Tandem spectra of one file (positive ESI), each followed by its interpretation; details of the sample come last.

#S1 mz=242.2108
(62.9054, 2.42), (81.0696, 3.22) = C6H9+ loss of C8H19NO2,
(95.0853, 3.87) = C7H11+ loss of C7H17NO2, (133.1001, 3.71) = C10H13+ loss of C4H15NO2,
(147.1171, 2.15) = C11H15+ loss of C3H13NO2, (150.0409, 2.46),
(175.1478, 8.71) = C13H19+ loss of CH9NO2, (176.1176, 2.52),
(210.1847, 14.66) = C13H24NO+ loss of CH4O, (210.2047, 2.75),
(225.1845, 8.24) = C14H25O2+ loss of NH3, (242.2105, 100.00) = precursor
What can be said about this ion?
Likely formula C14H27NO2 ([M+H]+, ion C14H28NO2+). Elutes at 495 s.
Structure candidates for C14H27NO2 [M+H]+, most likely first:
methyl (Z)-13-aminotridec-8-enoate, COC(=O)CCCCCCC=CCCCCN (38%)
other (62%)

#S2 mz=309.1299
(139.0348, 2.17), (193.0829, 2.65) = C9H14NaO3+ loss of C5H8O3,
(195.0614, 2.50) = C8H12NaO4+ loss of C6H10O2, (205.1192, 11.33) = C11H18NaO2+ loss of C3H4O4,
(209.0771, 1.84) = C9H14NaO4+ loss of C5H8O2, (223.0926, 1.83) = C10H16NaO4+ loss of C4H6O2,
(249.1090, 14.55) = C12H18NaO4+ loss of C2H4O2, (251.1250, 3.28) = C12H20NaO4+ loss of C2H2O2,
(263.1238, 3.67) = C13H20NaO4+ loss of CH2O2, (273.1467, 1.73),
(277.1026, 2.27) = C13H18NaO5+ loss of CH4O, (291.1204, 3.86),
(291.1550, 6.10), (309.1278, 100.00) = precursor
Annotation?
The ion is C14H22NaO6+. Another ion of the same compound would help confirm this. Elutes at 311 s.

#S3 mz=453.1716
(87.0799, 1.45), (109.1007, 2.13),
(121.1000, 1.02), (135.1160, 1.53),
(147.1164, 1.04), (187.1086, 1.39),
(195.0620, 20.79) = C8H12NaO4+, (233.1127, 1.25),
(268.2621, 2.08), (281.0985, 78.71) = C12H18NaO6+ loss of C8H12O4,
(367.1349, 50.68) = C16H24NaO8+ loss of C4H6O2, (417.2730, 1.60),
(435.2862, 0.98), (453.1706, 100.00) = precursor
Identity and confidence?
Likely formula C20H30O10 ([M+Na]+, ion C20H30NaO10+). Elutes at 509 s.
Structure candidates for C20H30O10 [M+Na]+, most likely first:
CC1CC(=O)OC(C)CC(=O)OC(C)CC(=O)OC(C)CC(=O)OC(C)CC(=O)O1 (51%)
CCC1OC(=O)C(CC)OC(=O)C(CC)OC(=O)C(CC)OC(=O)C(CC)OC1=O (4%)
other (45%)

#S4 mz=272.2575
(55.0348, 1.59), (79.9346, 1.75),
(95.0845, 2.26) = C7H11+ loss of C9H23NO2, (104.0699, 8.12) = C4H10NO2+ loss of C12H24,
(106.8998, 1.98), (175.1482, 1.94),
(272.2572, 100.00) = precursor
Identity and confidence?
Likely formula C16H33NO2 ([M+H]+, ion C16H34NO2+). Elutes at 476 s.
Structure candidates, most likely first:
2-(Dodecyldimethylammonio)acetate, CCCCCCCCCCCC[N+](C)(C)CC(=O)[O-] as [M+H]+ (44%)
Dodecyl methacrylate, C=C(C)C(=O)OCCCCCCCCCCCC as [M+NH4]+ (5%)
other (51%)

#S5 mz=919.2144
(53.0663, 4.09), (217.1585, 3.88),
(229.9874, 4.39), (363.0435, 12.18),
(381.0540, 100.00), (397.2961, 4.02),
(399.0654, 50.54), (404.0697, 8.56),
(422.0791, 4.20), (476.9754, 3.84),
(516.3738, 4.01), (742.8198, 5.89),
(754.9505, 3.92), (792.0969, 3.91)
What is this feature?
No confident match or formula. Elutes at 443 s.

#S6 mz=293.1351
(149.0952, 1.33) = C10H13O+ loss of C4H9NaO4, (165.0903, 1.48) = C10H13O2+ loss of C4H9NaO3,
(177.0890, 1.51), (215.1065, 1.64) = C14H15O2+ loss of H7NaO3,
(233.1159, 4.37) = C14H17O3+ loss of H5NaO2, (233.1519, 1.34),
(247.1302, 3.87) = C13H20NaO3+ loss of CH2O2, (247.1685, 1.48),
(249.1454, 1.36) = C13H22NaO3+ loss of CO2, (257.1523, 2.18),
(261.1089, 1.32) = C13H18NaO4+ loss of CH4O, (275.1263, 3.90),
(275.1628, 4.32), (293.1351, 100.00) = precursor
Identity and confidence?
The ion is C14H22NaO5+. Another ion of the same compound would help confirm this. Elutes at 347 s.

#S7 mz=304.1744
(59.9885, 1.80), (62.9954, 1.95),
(74.0600, 1.73), (81.9261, 1.81),
(85.1174, 1.90), (113.0591, 100.00) = C6H9O2+ loss of C8H17NO4,
(122.0804, 12.89), (136.0850, 1.88),
(140.0224, 1.91), (169.2210, 1.71),
(175.9029, 1.68), (225.1805, 2.07),
(256.2638, 5.69), (277.0098, 1.99)
Best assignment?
Likely formula C14H22O6 ([M+NH4]+, ion C14H26NO6+). Elutes at 455 s.
Structure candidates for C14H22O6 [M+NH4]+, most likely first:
C=C(C)C(=O)OCCOCCOCCOC(=O)C(=C)C (42%)
other (58%)

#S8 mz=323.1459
(123.0407, 1.65), (193.0820, 1.53),
(209.0771, 4.50) = C9H14NaO4+ loss of C6H10O2, (223.0926, 2.27),
(235.1311, 6.37) = C14H19O3+ loss of CH5NaO3, (249.1081, 1.67),
(259.1309, 1.53), (263.1242, 88.77) = C13H20NaO4+ loss of C2H4O2,
(277.1405, 3.74) = C14H22NaO4+ loss of CH2O2, (279.1535, 1.49),
(291.1202, 3.01), (305.1347, 3.64) = C15H22NaO5+ loss of H2O,
(305.1656, 3.81), (323.1437, 100.00) = precursor
Which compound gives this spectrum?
Likely formula C15H24O6 ([M+Na]+, ion C15H24NaO6+). Elutes at 332 s.

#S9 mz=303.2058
(91.0538, 48.41) = C7H7+, (114.0907, 2.36),
(126.0908, 3.91), (152.1067, 3.88),
(154.1222, 100.00) = C9H16NO+ loss of C9H11NO, (190.1222, 28.49) = C12H16NO+ loss of C6H11NO,
(211.1431, 1.14), (243.1849, 40.09) = C16H23N2+ loss of C2H4O2,
(257.1525, 1.10), (261.1954, 48.44) = C16H25N2O+ loss of C2H2O,
(285.1480, 1.31), (303.2058, 76.66) = precursor
What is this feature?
Likely formula C18H26N2O2 ([M+H]+, ion C18H27N2O2+). Elutes at 369 s.
Structure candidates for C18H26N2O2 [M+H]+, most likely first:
CC(=O)N(CCCN1CCCCCC1=O)Cc1ccccc1 (in silico) (15%)
other (85%)

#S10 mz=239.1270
(89.0592, 9.46), (93.0694, 9.91) = C7H9+ loss of C6H10O4,
(107.0848, 20.02) = C8H11+ loss of C5H8O4, (133.1009, 24.45) = C10H13+ loss of C3H6O4,
(135.1165, 22.44) = C10H15+ loss of C3H4O4, (137.0955, 11.11) = C9H13O+ loss of C4H6O3,
(161.0954, 37.53) = C11H13O+ loss of C2H6O3, (165.0896, 12.39) = C10H13O2+ loss of C3H6O2,
(179.1060, 100.00) = C11H15O2+ loss of C2H4O2, (193.1219, 10.63) = C12H17O2+ loss of CH2O2,
(211.1118, 12.32), (221.1152, 12.02) = C13H17O3+ loss of H2O,
(221.1526, 10.51), (239.1250, 22.61) = precursor
Annotation?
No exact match. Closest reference: Loliolide, CC1(C)CC(O)CC2(C)OC(=O)C=C12 ([M+H]+ 197.1172), shifted by +42.0106 (+C2H2O). (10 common, 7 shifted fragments) That gives C13H18O4 ([M+H]+). The formula is firmer than the structure. Elutes at 380 s.

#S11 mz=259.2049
(81.9916, 1.98), (145.1003, 2.12) = C11H13+ loss of C7H14O,
(147.0795, 3.20) = C10H11O+ loss of C8H16, (157.1008, 2.13) = C12H13+ loss of C6H14O,
(161.0955, 2.75) = C11H13O+ loss of C7H14, (161.1320, 2.17) = C12H17+ loss of C6H10O,
(203.1049, 2.12), (203.1422, 14.48) = C14H19O+ loss of C4H8,
(213.0903, 2.59), (217.1578, 2.41) = C15H21O+ loss of C3H6,
(241.1210, 2.73), (241.1575, 3.22),
(241.1944, 1.99) = C18H25+ loss of H2O, (259.2049, 100.00) = precursor
Best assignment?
The ion is C18H27O+. Elutes at 612 s.

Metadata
Source given for the study: environmental samples
MS platform: LTQ Orbitrap Elite
Study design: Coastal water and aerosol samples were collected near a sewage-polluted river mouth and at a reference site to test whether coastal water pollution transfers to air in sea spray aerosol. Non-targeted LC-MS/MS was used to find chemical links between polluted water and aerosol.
Sample metadata: material: sea spray aerosol on filter
Project: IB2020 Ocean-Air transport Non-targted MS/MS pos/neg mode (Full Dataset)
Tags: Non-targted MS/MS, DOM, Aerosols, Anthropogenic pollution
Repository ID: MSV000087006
